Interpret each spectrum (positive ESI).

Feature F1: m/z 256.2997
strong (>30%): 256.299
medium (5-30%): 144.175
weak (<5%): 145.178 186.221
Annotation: Composition C17H38N+; not identified further. Retention time: 10.7 min.
Fragment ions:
  m/z 144.175 C9H22N+ (C8H16 lost)
  m/z 186.221 C12H28N+ (C5H10 lost)
  m/z 256.299 precursor

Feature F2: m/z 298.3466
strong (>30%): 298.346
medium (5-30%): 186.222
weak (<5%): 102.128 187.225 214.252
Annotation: Composition C20H44N+; not identified further. Retention time: 10.7 min.
Fragment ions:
  m/z 102.128 C6H16N+ (C14H28 lost)
  m/z 186.222 C12H28N+ (C8H16 lost)
  m/z 298.346 precursor

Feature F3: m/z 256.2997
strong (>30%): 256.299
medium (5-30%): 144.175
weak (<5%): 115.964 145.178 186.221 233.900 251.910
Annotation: Composition C17H38N+; not identified further. Class: Organonitrogen compounds. Retention time: 10.9 min.
Fragment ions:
  m/z 144.175 C9H22N+ (C8H16 lost)
  m/z 186.221 C12H28N+ (C5H10 lost)
  m/z 256.299 precursor

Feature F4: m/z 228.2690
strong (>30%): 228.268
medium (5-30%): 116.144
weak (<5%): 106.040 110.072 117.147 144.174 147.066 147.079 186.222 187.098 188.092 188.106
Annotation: Composition C15H34N+; not identified further. Class: Organonitrogen compounds. Retention time: 10.7 min.
Fragment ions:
  m/z 116.144 C7H18N+ (C8H16 lost)
  m/z 228.268 precursor

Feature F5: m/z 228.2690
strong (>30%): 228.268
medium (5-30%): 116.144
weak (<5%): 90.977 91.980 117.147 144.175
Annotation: Composition C15H34N+; not identified further. Retention time: 10.8 min.
Fragment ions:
  m/z 116.144 C7H18N+ (C8H16 lost)
  m/z 228.268 precursor

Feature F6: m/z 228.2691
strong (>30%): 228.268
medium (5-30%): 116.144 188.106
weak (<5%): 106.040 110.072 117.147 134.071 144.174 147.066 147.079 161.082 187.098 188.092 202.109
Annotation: Composition C15H34N+; not identified further. Retention time: 10.6 min.
Fragment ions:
  m/z 116.144 C7H18N+ (C8H16 lost)
  m/z 228.268 precursor

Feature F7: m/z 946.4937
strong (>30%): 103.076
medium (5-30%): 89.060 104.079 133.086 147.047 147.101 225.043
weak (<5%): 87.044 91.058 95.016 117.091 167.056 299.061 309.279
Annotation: Unknown. Retention time: 10.6 min.

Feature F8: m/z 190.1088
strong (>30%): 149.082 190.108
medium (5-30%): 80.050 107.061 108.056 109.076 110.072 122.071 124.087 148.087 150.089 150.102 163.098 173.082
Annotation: Composition C9H12N5+; not identified further. Retention time: 10.7 min.
Fragment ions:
  m/z 80.050 C5H6N+ (C4H6N4 lost)
  m/z 107.061 C6H7N2+ (C3H5N3 lost)
  m/z 108.056 C5H6N3+ (C4H6N2 lost)
  m/z 109.076 C6H9N2+ (C3H3N3 lost)
  m/z 110.072 C5H8N3+ (C4H4N2 lost)
  m/z 122.071 C6H8N3+ (C3H4N2 lost)
  m/z 124.087 C6H10N3+ (C3H2N2 lost)
  m/z 148.087 C8H10N3+ (CH2N2 lost)
  m/z 149.082 C7H9N4+ (C2H3N lost)
  m/z 150.102 C8H12N3+ (CN2 lost)
  m/z 163.098 C8H11N4+ (HCN lost)
  m/z 190.108 precursor

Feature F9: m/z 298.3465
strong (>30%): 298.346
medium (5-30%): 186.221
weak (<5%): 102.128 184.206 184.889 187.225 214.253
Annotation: Composition C20H44N+; not identified further. Retention time: 10.8 min.
Fragment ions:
  m/z 102.128 C6H16N+ (C14H28 lost)
  m/z 186.221 C12H28N+ (C8H16 lost)
  m/z 298.346 precursor

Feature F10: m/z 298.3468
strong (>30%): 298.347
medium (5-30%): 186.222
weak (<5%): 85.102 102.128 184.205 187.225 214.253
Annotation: Composition C20H44N+; not identified further. Retention time: 10.6 min.
Fragment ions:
  m/z 102.128 C6H16N+ (C14H28 lost)
  m/z 186.222 C12H28N+ (C8H16 lost)
  m/z 298.347 precursor

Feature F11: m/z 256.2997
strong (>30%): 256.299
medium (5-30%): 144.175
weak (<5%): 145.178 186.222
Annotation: Composition C17H38N+; not identified further. Retention time: 10.8 min.
Fragment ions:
  m/z 144.175 C9H22N+ (C8H16 lost)
  m/z 186.222 C12H28N+ (C5H10 lost)
  m/z 256.299 precursor

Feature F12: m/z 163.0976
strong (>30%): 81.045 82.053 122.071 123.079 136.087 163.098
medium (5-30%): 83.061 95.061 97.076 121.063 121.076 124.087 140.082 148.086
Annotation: Composition C8H11N4+; not identified further. Retention time: 10.7 min.
Fragment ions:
  m/z 81.045 C4H5N2+ (C4H6N2 lost)
  m/z 83.061 C4H7N2+ (C4H4N2 lost)
  m/z 95.061 C5H7N2+ (C3H4N2 lost)
  m/z 97.076 C5H9N2+ (C3H2N2 lost)
  m/z 121.076 C7H9N2+ (CH2N2 lost)
  m/z 122.071 C6H8N3+ (C2H3N lost)
  m/z 124.087 C6H10N3+ (C2HN lost)
  m/z 136.087 C7H10N3+ (HCN lost)
  m/z 163.098 precursor

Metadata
Sample origin: Homo sapiens
Mass spectrometer: Q Exactive
Study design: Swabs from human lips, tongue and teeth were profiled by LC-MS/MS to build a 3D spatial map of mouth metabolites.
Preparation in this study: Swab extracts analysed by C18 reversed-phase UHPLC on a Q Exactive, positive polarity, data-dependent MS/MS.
Method: C18 RP-UHPLC, Q Exactive, positive mode
Material: mouth swab
Data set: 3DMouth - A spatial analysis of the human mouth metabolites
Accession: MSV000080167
